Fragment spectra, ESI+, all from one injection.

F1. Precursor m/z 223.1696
strong (>30%): 107.0855 [C8H11+] 147.1167 [C11H15+ (loss of C3H8O2)] 163.1481 [C12H19+ (loss of C2H4O2)] 205.1586 [C14H21O+ (loss of H2O)]
medium (5-30%): 81.0700 [C6H9+] 93.0699 [C7H9+] 95.0855 [C7H11+] 97.0648 [C6H9O+] 105.0698 [C8H9+] 119.0855 [C9H11+] 121.1011 135.1167 [C10H15+ (loss of C4H8O2)] 145.1011 [C11H13+ (loss of C3H10O2)] 149.0233 161.1325 [C12H17+ (loss of C2H6O2)] 165.1273 [C11H17O+ (loss of C3H6O)] 187.1480 [C14H19+ (loss of 2 H2O)] 223.1693 [C14H23O2+ precursor]
Interpretation: Composition C14H23O2+; not identified further. Retention time: 577 s.

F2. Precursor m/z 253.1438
strong (>30%): 165.0547 [C9H9O3+ (loss of C5H12O)] 179.1067 [C11H15O2+ (loss of C3H6O2)] 221.1173 [C13H17O3+ (loss of CH4O)]
medium (5-30%): 95.0856 [C7H11+] 107.0856 [C8H11+] 109.1012 [C8H13+] 119.0855 [C9H11+] 123.0440 [C7H7O2+] 133.1012 [C10H13+] 137.0597 [C8H9O2+] 137.0961 [C9H13O+] 149.1325 [C11H17+] 177.1274 [C12H17O+ (loss of C2H4O3)] 193.1223 [C12H17O2+ (loss of C2H4O2)] 195.1379 [C12H19O2+ (loss of C2H2O2)] 197.0808 [C10H13O4+ (loss of C4H8)] 207.1744 235.1694
Interpretation: C14H21O4+; most likely C14H20O4 as [M+H]+. No structure assigned. Retention time: 576 s.

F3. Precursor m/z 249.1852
strong (>30%): 161.0961 [C11H13O+ (loss of C5H12O)] 231.1743 [C16H23O+ (loss of H2O)] 249.1849 [C16H25O2+ precursor]
medium (5-30%): 119.0855 [C9H11+] 133.1011 [C10H13+] 147.1167 [C11H15+] 175.1117 [C12H15O+ (loss of C4H10O)] 189.1273 [C13H17O+ (loss of C3H8O)] 189.1636 [C14H21+ (loss of C2H4O2)] 191.1429 [C13H19O+ (loss of C3H6O)] 213.1637 [C16H21+ (loss of 2 H2O)]
weak (<5%): 157.1012 171.1167 173.1324 [C13H17+ (loss of C3H8O2)] 185.1324 [C14H17+ (loss of C2H8O2)] 187.1480 205.1586 207.1378
Interpretation: Composition C16H25O2+; not identified further. Retention time: 548 s.

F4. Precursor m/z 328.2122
strong (>30%): 199.0601 [C9H11O5+] 209.1174 [C12H17O3+] 237.1126 255.1229 [C13H19O5+ (loss of C4H11N)] 311.1856 [C17H27O5+ (loss of NH3)]
medium (5-30%): 109.1012 [C8H13+] 113.0597 [C6H9O2+] 121.1012 123.0805 137.0961 [C9H13O+] 155.1067 [C9H15O2+] 163.0391 [C9H7O3+] 167.1068 [C10H15O2+] 181.0496 253.1800 [C15H25O3+ (loss of C2H5NO2)] 293.1749 [C17H25O4+ (loss of H2O + NH3)] 293.2114 328.2134 [C17H30NO5+ precursor]
Interpretation: C17H30NO5+; most likely C17H26O5 as [M+NH4]+. No structure assigned. Retention time: 573 s.

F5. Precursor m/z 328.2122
strong (>30%): 149.0962 [C10H13O+] 229.1588 [C16H21O+ (loss of CH9NO4)] 247.1693 [C16H23O2+ (loss of CH7NO3)] 275.1643 [C17H23O3+ (loss of 2 H2O + NH3)] 293.1749 [C17H25O4+ (loss of H2O + NH3)] 311.1856 [C17H27O5+ (loss of NH3)]
medium (5-30%): 99.0441 [C5H7O2+] 107.0855 [C8H11+] 109.1012 121.1011 137.0961 [C9H13O+] 191.1067 201.1637 215.1432 [C15H19O+] 219.1018 233.1174 257.1537 [C17H21O2+ (loss of H9NO3)] 265.1801 [C16H25O3+ (loss of CH5NO2)]
Interpretation: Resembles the [M+NH4]+ spectrum of Isolactarorufin (CC1(C)CC2C(C1)C(C)(O)C13CC1(COC3=O)C2O, m/z 284.1856); the precursor differs by +C2H4O. So [M+NH4]+ of C17H26O5. Treat the relationship as a lead only. Retention time: 543 s.

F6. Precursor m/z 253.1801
strong (>30%): 93.0699 [C7H9+] 95.0855 [C7H11+] 107.0855 [C8H11+] 109.1012 [C8H13+] 119.0855 [C9H11+] 121.1012 123.0804 125.0961 [C8H13O+] 133.1011 [C10H13+] 137.0961 [C9H13O+] 147.1168 [C11H15+] 149.1326 [C11H17+] 159.1169 [C12H15+ (loss of C3H10O3)] 175.1481 [C13H19+ (loss of C2H6O3)] 189.1637 [C14H21+ (loss of CH2O2 + H2O)] 207.1744 [C14H23O+ (loss of CH2O2)] 217.1588 [C15H21O+ (loss of 2 H2O)] 235.1694 [C15H23O2+ (loss of H2O)]
Interpretation: C15H25O3+; most likely C15H24O3 as [M+H]+. No structure assigned. Retention time: 553 s.

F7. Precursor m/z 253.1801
strong (>30%): 95.0856 [C7H11+] 107.0855 [C8H11+] 109.1012 [C8H13+] 119.0855 [C9H11+] 121.1012 123.0805 125.0961 [C8H13O+] 133.1011 [C10H13+] 135.0804 [C9H11O+] 137.0961 [C9H13O+] 149.1325 [C11H17+] 159.1169 [C12H15+ (loss of C3H10O3)] 175.1481 [C13H19+ (loss of C2H6O3)] 177.1274 [C12H17O+ (loss of C3H8O2)] 189.1638 [C14H21+ (loss of CH2O2 + H2O)] 193.1587 [C13H21O+ (loss of C2H4O2)] 217.1589 [C15H21O+ (loss of 2 H2O)] 235.1693 [C15H23O2+ (loss of H2O)]
Interpretation: C15H25O3+; most likely C15H24O3 as [M+H]+. No structure assigned. Retention time: 541 s.

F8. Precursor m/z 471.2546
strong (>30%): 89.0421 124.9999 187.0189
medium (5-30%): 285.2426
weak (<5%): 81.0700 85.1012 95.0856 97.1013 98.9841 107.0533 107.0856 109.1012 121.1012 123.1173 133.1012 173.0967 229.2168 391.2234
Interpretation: Unknown. Retention time: 577 s.

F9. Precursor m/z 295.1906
strong (>30%): 95.0855 [C7H11+] 97.0648 [C6H9O+] 99.0804 [C6H11O+] 107.0855 [C8H11+] 109.0648 [C7H9O+] 109.1012 [C8H13+] 111.0804 [C7H11O+] 119.0855 [C9H11+] 121.1012 123.0417 123.0804 125.0961 [C8H13O+] 137.0961 [C9H13O+] 141.0909 [C8H13O2+] 149.0233 [C8H5O3+] 149.1325 [C11H17+] 277.1798 [C17H25O3+ (loss of H2O)] 295.1893 [C17H27O4+ precursor]
Interpretation: Composition C17H27O4+; not identified further. Retention time: 550 s.

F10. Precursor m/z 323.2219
strong (>30%): 81.0700 [C6H9+] 91.0542 [C7H7+] 93.0699 [C7H9+] 105.0699 [C8H9+] 107.0855 [C8H11+] 119.0855 [C9H11+] 121.1011 131.0855 [C10H11+] 133.1011 [C10H13+] 135.1167 [C10H15+] 145.1011 [C11H13+] 147.1167 [C11H15+] 171.1167 [C13H15+] 213.1637 [C16H21+] 231.1743 [C16H23O+ (loss of C3H8O3)] 323.2212 [C19H31O4+ precursor]
medium (5-30%): 79.0544 [C6H7+] 95.0855 [C7H11+]
Interpretation: Composition C19H31O4+; not identified further. Retention time: 551 s.

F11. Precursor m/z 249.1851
strong (>30%): 109.1012 [C8H13+] 113.0597 [C6H9O2+] 119.0855 [C9H11+] 133.1011 [C10H13+] 189.1637 [C14H21+ (loss of C2H4O2)] 193.1223 [C12H17O2+ (loss of C4H8)] 203.1794 [C15H23+ (loss of CH2O2)] 249.1848 [C16H25O2+ precursor]
medium (5-30%): 95.0855 [C7H11+] 107.0855 [C8H11+] 121.1012 147.1168 [C11H15+] 175.1118 [C12H15O+ (loss of C4H10O)] 203.1433 [C14H19O+ (loss of C2H6O)] 207.1016 217.0860 231.1380 231.1745 [C16H23O+ (loss of H2O)]
Interpretation: Composition C16H25O2+; not identified further. Retention time: 570 s.

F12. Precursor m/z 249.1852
strong (>30%): 133.1011 [C10H13+] 147.1167 [C11H15+] 203.1794 [C15H23+ (loss of CH2O2)]
medium (5-30%): 95.0855 [C7H11+] 105.0698 [C8H9+] 109.1012 [C8H13+] 119.0855 [C9H11+] 151.0753 [C9H11O2+ (loss of C7H14)] 161.1325 [C12H17+ (loss of C4H8O2)] 175.1117 [C12H15O+ (loss of C4H10O)] 189.1636 [C14H21+ (loss of C2H4O2)] 231.1744 [C16H23O+ (loss of H2O)] 249.1850 [C16H25O2+ precursor]
weak (<5%): 107.0855 121.1011 135.1167 189.1273 [C13H17O+ (loss of C3H8O)] 193.1223
Interpretation: C16H25O2+; most likely C16H24O2 as [M+H]+. No structure assigned. Retention time: 557 s.

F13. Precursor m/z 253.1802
strong (>30%): 85.0649 [C5H9O+] 107.0856 [C8H11+] 113.0597 [C6H9O2+] 209.1536 [C13H21O2+ (loss of C2H4O)] 235.1693 [C15H23O2+ (loss of H2O)]
medium (5-30%): 95.0856 [C7H11+] 109.1012 [C8H13+] 119.0855 [C9H11+] 121.1012 123.1168 [C9H15+] 125.0961 [C8H13O+] 133.1012 [C10H13+] 151.1118 [C10H15O+] 159.1169 [C12H15+ (loss of C3H10O3)] 175.1481 [C13H19+ (loss of C2H6O3)] 177.1274 [C12H17O+ (loss of C3H8O2)] 199.1481 [C15H19+ (loss of 3 H2O)] 217.1588 [C15H21O+ (loss of 2 H2O)]
Interpretation: C15H25O3+; most likely C15H24O3 as [M+H]+. No structure assigned. Retention time: 580 s.

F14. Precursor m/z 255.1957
strong (>30%): 107.0855 [C8H11+] 109.1012 [C8H13+] 121.1012 177.1637 [C13H21+ (loss of C2H6O3)] 179.1430 [C12H19O+ (loss of C3H8O2)] 191.1794 [C14H23+ (loss of CH2O2 + H2O)] 219.1744 [C15H23O+ (loss of 2 H2O)] 237.1850 [C15H25O2+ (loss of H2O)]
medium (5-30%): 95.0855 [C7H11+] 111.0804 [C7H11O+] 113.0597 [C6H9O2+] 135.1168 [C10H15+] 137.0961 [C9H13O+] 151.1118 [C10H15O+] 161.1325 [C12H17+ (loss of C3H10O3)] 175.1481 [C13H19+ (loss of C2H8O3)] 177.1276 [C12H17O+ (loss of C3H10O2)] 201.1636 [C15H21+ (loss of 3 H2O)]
Interpretation: Composition C15H27O3+; not identified further. Retention time: 557 s.

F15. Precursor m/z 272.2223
strong (>30%): 109.1012 [C8H13+] 191.1793 [C14H23+ (loss of CH7NO3)] 219.1744 [C15H23O+ (loss of 2 H2O + NH3)] 237.1849 [C15H25O2+ (loss of H2O + NH3)] 255.1954 [C15H27O3+ (loss of NH3)]
medium (5-30%): 85.0649 [C5H9O+] 95.0855 [C7H11+] 107.0855 [C8H11+] 113.0596 [C6H9O2+] 121.1011 123.1167 [C9H15+] 135.1167 [C10H15+] 137.0960 [C9H13O+] 151.1118 161.1324 [C12H17+] 177.1637 [C13H21+ (loss of C2H9NO3)] 179.1429 [C12H19O+ (loss of C3H11NO2)] 201.1636 [C15H21+ (loss of H9NO3)]
Interpretation: C15H30NO3+; most likely C15H26O3 as [M+NH4]+. No structure assigned. Retention time: 554 s.

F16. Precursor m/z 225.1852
strong (>30%): 109.1012 [C8H13+] 149.1326 [C11H17+ (loss of C3H8O2)]
medium (5-30%): 81.0701 [C6H9+] 83.0857 [C6H11+] 85.0649 [C5H9O+] 93.0699 [C7H9+] 95.0855 [C7H11+] 105.0699 [C8H9+] 107.0855 [C8H11+] 119.0856 [C9H11+] 121.1012 123.0805 123.1168 [C9H15+] 133.1012 147.1170 [C11H15+ (loss of C3H10O2)] 161.1325 [C12H17+ (loss of C2H8O2)] 189.1639 [C14H21+ (loss of 2 H2O)] 207.1758
Interpretation: C14H25O2+; most likely C14H24O2 as [M+H]+. No structure assigned. Retention time: 576 s.

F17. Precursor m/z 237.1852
strong (>30%): 95.0855 [C7H11+] 107.0855 [C8H11+] 109.1012 [C8H13+] 121.1012 135.1167 [C10H15+] 137.0961 [C9H13O+] 151.1117 [C10H15O+ (loss of C5H10O)] 159.1169 [C12H15+ (loss of C3H10O2)] 161.1325 [C12H17+ (loss of C3H8O2)] 175.1481 [C13H19+ (loss of C2H6O2)] 177.1275 [C12H17O+ (loss of C3H8O)] 177.1637 [C13H21+ (loss of C2H4O2)] 179.1430 [C12H19O+ (loss of C3H6O)] 201.1637 [C15H21+ (loss of 2 H2O)] 209.1172 219.1743 [C15H23O+ (loss of H2O)] 237.1849 [C15H25O2+ precursor]
medium (5-30%): 111.0804 [C7H11O+]
Interpretation: Composition C15H25O2+; not identified further. Class: Prenol lipids. Retention time: 555 s.

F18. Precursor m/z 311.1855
strong (>30%): 167.1067 [C10H15O2+] 265.1799 [C16H25O3+ (loss of CH2O2)] 293.1748 [C17H25O4+ (loss of H2O)]
medium (5-30%): 95.0855 [C7H11+] 97.0648 [C6H9O+] 99.0805 [C6H11O+] 107.0855 [C8H11+] 109.1012 [C8H13+] 121.1012 123.0804 123.1168 [C9H15+] 125.0961 [C8H13O+] 139.1117 [C9H15O+] 149.1325 [C11H17+] 153.0546 [C8H9O3+] 209.1172 [C12H17O3+] 237.1121 [C13H17O4+ (loss of C4H10O)] 311.1852 [C17H27O5+ precursor]
Interpretation: C17H27O5+; most likely C17H26O5 as [M+H]+. No structure assigned. Retention time: 565 s.

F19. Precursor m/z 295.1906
strong (>30%): 109.0649 [C7H9O+] 109.1013 [C8H13+] 111.0805 [C7H11O+] 121.1012 123.0805 141.0910 [C8H13O2+] 149.0235 [C8H5O3+] 277.1800 [C17H25O3+ (loss of H2O)] 295.1901 [C17H27O4+ precursor]
medium (5-30%): 97.0649 [C6H9O+] 107.0856 [C8H11+] 111.0441 [C6H7O2+] 125.0961 [C8H13O+] 133.1012 [C10H13+] 147.1169 [C11H15+] 159.1169 [C12H15+] 165.0895 179.1067 [C11H15O2+]
Interpretation: Composition C17H27O4+; not identified further. Retention time: 556 s.

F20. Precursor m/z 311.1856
strong (>30%): 93.0700 [C7H9+] 95.0856 [C7H11+] 97.0649 [C6H9O+] 99.0441 [C5H7O2+] 99.0805 [C6H11O+] 107.0856 [C8H11+] 109.1012 [C8H13+] 111.0805 [C7H11O+] 121.1012 123.0805 125.0961 [C8H13O+] 137.0961 [C9H13O+] 139.0754 [C8H11O2+] 149.0963 [C10H13O+] 275.1637 [C17H23O3+ (loss of 2 H2O)] 311.1837 [C17H27O5+ precursor]
medium (5-30%): 109.0648 [C7H9O+] 123.1169 [C9H15+]
Interpretation: Composition C17H27O5+; not identified further. Retention time: 546 s.

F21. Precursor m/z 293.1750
strong (>30%): 229.1589 [C16H21O+ (loss of CH2O2 + H2O)] 275.1645 [C17H23O3+ (loss of H2O)] 293.1731 [C17H25O4+ precursor]
medium (5-30%): 81.0337 95.0856 [C7H11+] 107.0856 [C8H11+] 121.1013 123.0805 137.0962 [C9H13O+] 139.0754 149.0962 [C10H13O+] 159.1170 [C12H15+] 175.1118 [C12H15O+] 201.1637 215.1432 [C15H19O+ (loss of C2H6O3)] 233.1535 [C15H21O2+ (loss of C2H4O2)] 247.1694 [C16H23O2+ (loss of CH2O2)] 257.1535 [C17H21O2+ (loss of 2 H2O)]
Interpretation: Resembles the [M+H]+ spectrum of parthenolide (C=C1C(=O)OC2C1CCC(C)=CCCC1(C)OC21, m/z 249.1485); the precursor differs by +C2H4O. That gives C17H24O4 ([M+H]+). The scaffold is a hypothesis. Retention time: 544 s.

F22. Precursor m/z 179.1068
strong (>30%): 137.0961 [C9H13O+ (loss of C2H2O)] 161.0962 [C11H13O+ (loss of H2O)] 179.1067 [C11H15O2+ precursor]
medium (5-30%): 81.0701 [C6H9+ (loss of C5H6O2)] 95.0856 [C7H11+ (loss of C4H4O2)] 105.0699 [C8H9+ (loss of C3H6O2)] 109.0649 [C7H9O+ (loss of C4H6O)] 109.1012 [C8H13+ (loss of C3H2O2)] 119.0856 [C9H11+ (loss of C2H4O2)] 121.1012 123.1168 [C9H15+ (loss of C2O2)] 133.1012 [C10H13+ (loss of CH2O2)] 137.0600 [C8H9O2+ (loss of C3H6)] 143.0856 [C11H11+ (loss of 2 H2O)]
weak (<5%): 93.0700 [C7H9+ (loss of C4H6O2)] 97.0649 105.0336 [C7H5O+ (loss of C4H10O)] 136.0883
Interpretation: Composition C11H15O2+; not identified further. Class: Organooxygen compounds. Retention time: 563 s.

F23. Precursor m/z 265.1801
strong (>30%): 265.1799 [C16H25O3+ precursor]
medium (5-30%): 95.0856 [C7H11+] 105.0699 [C8H9+] 107.0856 [C8H11+] 109.0648 [C7H9O+] 109.1012 [C8H13+] 119.0856 [C9H11+] 121.1012 123.0804 135.0804 [C9H11O+] 137.0597 [C8H9O2+] 137.0960 [C9H13O+] 145.1012 [C11H13+] 149.0961 [C10H13O+] 159.1168 [C12H15+] 165.0911 [C10H13O2+] 205.1222 [C13H17O2+ (loss of C3H8O)] 247.1694 [C16H23O2+ (loss of H2O)]
Interpretation: Composition C16H25O3+; not identified further. Retention time: 540 s.

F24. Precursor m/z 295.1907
strong (>30%): 85.0286 [C4H5O2+] 101.0234 [C4H5O3+] 175.1118 [C12H15O+] 193.1224 [C12H17O2+] 221.1174 [C13H17O3+ (loss of C4H10O)]
medium (5-30%): 83.0857 [C6H11+] 95.0856 [C7H11+] 109.1013 [C8H13+] 121.1012 133.1012 [C10H13+] 137.0598 [C8H9O2+] 139.1117 [C9H15O+] 161.0962 [C11H13O+] 165.0547 [C9H9O3+] 179.1068 [C11H15O2+] 203.1066 239.1279 [C13H19O4+ (loss of C4H8)] 295.1903 [C17H27O4+ precursor]
Interpretation: C17H27O4+; most likely C17H26O4 as [M+H]+. No structure assigned. Retention time: 579 s.

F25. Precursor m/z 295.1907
strong (>30%): 97.0648 [C6H9O+] 123.0804 172.1414 295.1894 [C17H27O4+ precursor]
medium (5-30%): 79.0544 [C6H7+] 95.0855 [C7H11+] 107.0855 [C8H11+] 109.0648 [C7H9O+] 109.1012 [C8H13+] 119.0855 [C9H11+] 121.1012 133.1012 [C10H13+] 137.0961 [C9H13O+] 149.0962 [C10H13O+] 171.1380 [C10H19O2+] 179.1066 [C11H15O2+] 277.1799 [C17H25O3+ (loss of H2O)] 277.2161
Interpretation: Composition C17H27O4+; not identified further. Retention time: 543 s.

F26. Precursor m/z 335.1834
strong (>30%): 193.0836 [C9H14NaO3+] 335.1822 [C17H28NaO5+ precursor]
medium (5-30%): 123.0417 [C5H8NaO2+] 123.0804 149.0940 [C8H14NaO+] 207.0992 [C10H16NaO3+] 235.1304 [C12H20NaO3+] 249.1100 [C12H18NaO4+ (loss of C5H10O)] 275.1620 [C15H24NaO3+ (loss of C2H4O2)] 317.1744
weak (<5%): 93.0700 [C7H9+] 97.0649 [C6H9O+] 107.0855 [C8H11+] 109.0648 [C7H9O+] 109.1012 [C8H13+] 111.0805 [C7H11O+] 122.0338 317.2116
Interpretation: Composition C17H28NaO5+; not identified further. This ion alone may not settle the call. Retention time: 554 s.

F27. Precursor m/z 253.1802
strong (>30%): 107.0855 [C8H11+] 109.1012 [C8H13+] 113.0597 [C6H9O2+] 119.0855 [C9H11+] 121.1011 123.1168 [C9H15+] 125.0960 [C8H13O+] 133.1011 [C10H13+] 137.0961 [C9H13O+] 149.1325 [C11H17+] 155.1066 [C9H15O2+ (loss of C6H10O)] 159.1168 [C12H15+ (loss of C3H10O3)] 175.1481 [C13H19+ (loss of C2H6O3)] 177.1273 [C12H17O+ (loss of C3H8O2)] 189.1637 [C14H21+ (loss of CH2O2 + H2O)] 193.1586 [C13H21O+ (loss of C2H4O2)] 207.1743 [C14H23O+ (loss of CH2O2)] 235.1692 [C15H23O2+ (loss of H2O)]
Interpretation: Composition C15H25O3+; not identified further. Retention time: 547 s.

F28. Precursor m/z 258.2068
strong (>30%): 163.1478 [C12H19+ (loss of C2H9NO3)] 180.1742 [C12H22N+ (loss of C2H6O3)] 226.1797 [C13H24NO2+ (loss of CH4O)]
medium (5-30%): 81.0699 [C6H9+] 83.0855 [C6H11+] 93.0697 [C7H9+] 95.0853 [C7H11+] 97.0646 [C6H9O+] 97.1009 [C7H13+] 107.0853 [C8H11+] 111.0801 [C7H11O+] 121.1009 173.1321 [C13H17+ (loss of CH11NO3)] 181.1582 [C12H21O+ (loss of C2H7NO2)] 198.1847 [C12H24NO+ (loss of C2H4O2)] 208.1691 [C13H22NO+ (loss of CH6O2)]
weak (<5%): 109.1009 [C8H13+] 131.0852 [C10H11+]
Interpretation: Composition C14H28NO3+; not identified further. Class: Fatty Acyls. Retention time: 546 s.

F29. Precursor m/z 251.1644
strong (>30%): 107.0855 [C8H11+] 145.1012 [C11H13+] 147.1168 [C11H15+] 151.0753 [C9H11O2+] 163.1481 [C12H19+ (loss of C3H4O3)] 205.1587 [C14H21O+ (loss of CH2O2)] 233.1538 [C15H21O2+ (loss of H2O)] 251.1644 [C15H23O3+ precursor]
medium (5-30%): 93.0699 [C7H9+] 95.0855 [C7H11+] 105.0699 [C8H9+] 109.1012 [C8H13+] 121.1011 123.0804 133.1012 [C10H13+] 163.1118 [C11H15O+ (loss of C4H8O2)] 173.1325 [C13H17+ (loss of C2H6O3)] 193.1222 [C12H17O2+ (loss of C3H6O)]
Interpretation: C15H23O3+; most likely C15H22O3 as [M+H]+. No structure assigned. Retention time: 570 s.

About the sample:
Source given for the study: environmental samples
MS platform: Q Exactive
Preparation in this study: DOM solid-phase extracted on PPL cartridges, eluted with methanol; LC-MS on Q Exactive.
Sample metadata: extract: PPL solid-phase extraction, methanol; material: seawater dissolved organic matter (PPL extract); setting: water depth 2 m
Title: DOM - Patagonia Fjord
Accession: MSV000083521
